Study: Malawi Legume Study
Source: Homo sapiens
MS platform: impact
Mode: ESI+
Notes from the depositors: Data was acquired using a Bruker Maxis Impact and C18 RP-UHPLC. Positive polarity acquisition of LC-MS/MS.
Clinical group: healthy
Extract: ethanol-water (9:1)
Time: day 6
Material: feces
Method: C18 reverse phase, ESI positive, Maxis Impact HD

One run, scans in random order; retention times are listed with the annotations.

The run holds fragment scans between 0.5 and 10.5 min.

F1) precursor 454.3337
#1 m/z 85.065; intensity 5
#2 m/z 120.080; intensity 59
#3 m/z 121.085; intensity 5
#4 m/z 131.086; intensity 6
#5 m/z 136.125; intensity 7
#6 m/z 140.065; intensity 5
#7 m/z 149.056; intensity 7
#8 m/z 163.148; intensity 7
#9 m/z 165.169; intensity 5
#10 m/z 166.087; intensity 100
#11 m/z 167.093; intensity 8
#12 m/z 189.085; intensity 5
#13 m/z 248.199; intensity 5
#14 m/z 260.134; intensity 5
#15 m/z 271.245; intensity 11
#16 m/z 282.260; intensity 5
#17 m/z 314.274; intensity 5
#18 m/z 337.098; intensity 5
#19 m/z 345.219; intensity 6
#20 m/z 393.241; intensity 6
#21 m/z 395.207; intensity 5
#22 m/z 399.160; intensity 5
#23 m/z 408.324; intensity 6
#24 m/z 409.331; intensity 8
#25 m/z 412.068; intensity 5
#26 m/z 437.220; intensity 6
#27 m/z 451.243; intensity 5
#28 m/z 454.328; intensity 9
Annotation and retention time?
Likely formula C29H43NO3 ([M+H]+, ion C29H44NO3+). Likely class: Carboxylic acids and derivatives. Confidence 0.94. It comes off at 7.34 min.
Peak assignments: 85.065 = C5H9O+; 120.080 = C8H10N+; 131.086 = C10H11+; 163.148 = C12H19+; 166.087 = C9H12NO2+; 408.324 = C28H42NO+; 454.328 = C29H44NO3+ precursor

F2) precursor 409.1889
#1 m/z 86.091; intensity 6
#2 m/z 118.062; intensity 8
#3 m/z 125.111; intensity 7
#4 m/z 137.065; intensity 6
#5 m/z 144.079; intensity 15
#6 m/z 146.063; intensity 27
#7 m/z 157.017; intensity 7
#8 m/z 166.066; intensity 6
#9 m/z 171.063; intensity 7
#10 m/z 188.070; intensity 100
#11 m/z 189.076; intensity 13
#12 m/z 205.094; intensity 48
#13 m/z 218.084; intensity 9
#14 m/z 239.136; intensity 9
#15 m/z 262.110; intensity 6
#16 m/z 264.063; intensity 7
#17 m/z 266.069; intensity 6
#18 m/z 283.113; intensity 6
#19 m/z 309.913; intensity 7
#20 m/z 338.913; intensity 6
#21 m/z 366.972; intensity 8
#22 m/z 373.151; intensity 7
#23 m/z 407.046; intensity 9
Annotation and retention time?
The ion is C22H25N4O4+. Likely class: Indoles and derivatives. Confidence 0.99. It comes off at 0.98 min.
Structure candidates for C11H12N2O2 [2M+H]+, most likely first: Tryptophan, NC(Cc1c[nH]c2ccccc12)C(=O)O (0.30); something else (0.70)
Peak assignments: 118.062 = C3H8N3O2+; 166.066 = C12H8N+; 205.094 = C6H13N4O4+

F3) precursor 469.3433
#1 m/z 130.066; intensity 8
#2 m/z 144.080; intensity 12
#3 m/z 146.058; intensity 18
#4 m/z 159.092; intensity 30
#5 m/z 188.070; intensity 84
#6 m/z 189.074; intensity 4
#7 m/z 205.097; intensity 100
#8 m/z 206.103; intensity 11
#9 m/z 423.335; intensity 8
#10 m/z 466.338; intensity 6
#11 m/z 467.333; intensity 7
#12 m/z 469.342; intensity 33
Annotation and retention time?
Likely formula C29H44N2O3 ([M+H]+, ion C29H45N2O3+). Likely class: Carboxylic acids and derivatives. Confidence 0.95. It comes off at 7.34 min.
Peak assignments: 130.066 = C9H8N+; 144.080 = C10H10N+; 159.092 = C10H11N2+; 188.070 = C11H10NO2+; 205.097 = C11H13N2O2+; 423.335 = C28H43N2O+; 469.342 = C29H45N2O3+ precursor

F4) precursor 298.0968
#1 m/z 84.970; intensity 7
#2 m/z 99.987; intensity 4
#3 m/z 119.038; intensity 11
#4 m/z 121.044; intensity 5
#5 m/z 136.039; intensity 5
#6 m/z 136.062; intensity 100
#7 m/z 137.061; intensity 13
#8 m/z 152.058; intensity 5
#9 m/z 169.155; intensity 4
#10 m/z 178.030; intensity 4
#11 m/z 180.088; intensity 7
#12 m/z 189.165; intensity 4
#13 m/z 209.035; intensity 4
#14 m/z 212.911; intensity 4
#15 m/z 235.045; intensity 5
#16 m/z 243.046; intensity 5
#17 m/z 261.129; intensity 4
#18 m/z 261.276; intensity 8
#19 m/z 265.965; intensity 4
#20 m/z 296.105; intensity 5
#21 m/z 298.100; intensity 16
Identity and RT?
Likely formula C11H15N5O3S ([M+H]+, ion C11H16N5O3S+). Confidence 0.96. It comes off at 1.05 min.
Structure candidates for C11H15N5O3S [M+H]+, most likely first: CSC1C(O)C(CO)OC1n1cnc2c(N)ncnc21 (0.10); 5'-methylthioadenosine, CSCC1OC(n2cnc3c(N)ncnc32)C(O)C1O (0.07); CSC1C(CO)OC(n2cnc3c(N)ncnc32)C1O (0.04); something else (0.79)
Peak assignments: 136.039 = C7H6NO2+; 136.062 = C5H6N5+; 137.061 = C8H9O2+; 180.088 = C7H10N5O+; 298.100 = C11H16N5O3S+ precursor

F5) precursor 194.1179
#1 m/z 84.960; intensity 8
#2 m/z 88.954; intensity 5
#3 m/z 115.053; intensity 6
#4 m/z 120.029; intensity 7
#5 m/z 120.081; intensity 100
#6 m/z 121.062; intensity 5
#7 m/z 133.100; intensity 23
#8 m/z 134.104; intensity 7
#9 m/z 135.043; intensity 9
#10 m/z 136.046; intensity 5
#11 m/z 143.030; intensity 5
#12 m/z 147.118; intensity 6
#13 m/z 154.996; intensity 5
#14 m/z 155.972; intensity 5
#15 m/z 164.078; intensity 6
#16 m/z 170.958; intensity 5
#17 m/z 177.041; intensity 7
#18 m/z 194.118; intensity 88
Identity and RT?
Likely formula C11H15NO2 ([M+H]+, ion C11H16NO2+). Confidence 0.94. It comes off at 2.29 min.
Peak assignments: 120.081 = C8H10N+; 133.100 = C10H13+; 135.043 = C8H7O2+; 194.118 = C11H16NO2+ precursor

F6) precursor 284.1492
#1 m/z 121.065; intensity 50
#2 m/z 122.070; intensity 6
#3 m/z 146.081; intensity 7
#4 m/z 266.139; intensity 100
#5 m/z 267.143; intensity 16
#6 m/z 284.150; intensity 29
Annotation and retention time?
Likely formula C14H21NO5 ([M+H]+, ion C14H22NO5+). Confidence 0.91. It comes off at 0.55 min.
Peak assignments: 121.065 = C8H9O+; 146.081 = C6H12NO3+; 266.139 = C14H20NO4+; 284.150 = C14H22NO5+ precursor

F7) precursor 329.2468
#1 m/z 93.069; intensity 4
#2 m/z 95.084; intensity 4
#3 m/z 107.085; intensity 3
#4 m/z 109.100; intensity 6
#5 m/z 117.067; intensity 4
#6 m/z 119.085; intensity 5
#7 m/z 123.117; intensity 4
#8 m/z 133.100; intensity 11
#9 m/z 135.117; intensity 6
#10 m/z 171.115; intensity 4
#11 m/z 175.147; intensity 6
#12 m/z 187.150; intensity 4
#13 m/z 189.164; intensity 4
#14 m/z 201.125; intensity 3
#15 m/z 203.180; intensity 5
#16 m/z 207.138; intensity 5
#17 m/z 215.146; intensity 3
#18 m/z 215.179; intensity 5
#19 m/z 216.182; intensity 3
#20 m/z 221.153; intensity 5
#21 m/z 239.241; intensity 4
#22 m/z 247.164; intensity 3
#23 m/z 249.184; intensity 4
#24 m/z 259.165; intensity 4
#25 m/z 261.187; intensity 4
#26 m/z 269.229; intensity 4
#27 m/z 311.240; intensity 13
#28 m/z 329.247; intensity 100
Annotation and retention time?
Lipid FA 22:6 (C22H32O2, [M+H]+); chains and positions are not fixed. Confidence 0.91. It comes off at 7.01 min.
Peak assignments: 93.069 = C7H9+; 107.085 = C8H11+; 109.100 = C8H13+; 119.085 = C9H11+; 123.117 = C9H15+; 133.100 = C10H13+; 135.117 = C10H15+; 175.147 = C13H19+; 187.150 = C14H19+; 189.164 = C14H21+; 203.180 = C15H23+; 207.138 = C13H19O2+; 215.179 = C16H23+; 221.153 = C14H21O2+; 249.184 = C16H25O2+; 261.187 = C17H25O2+; 311.240 = C22H31O+; 329.247 = C22H33O2+ precursor
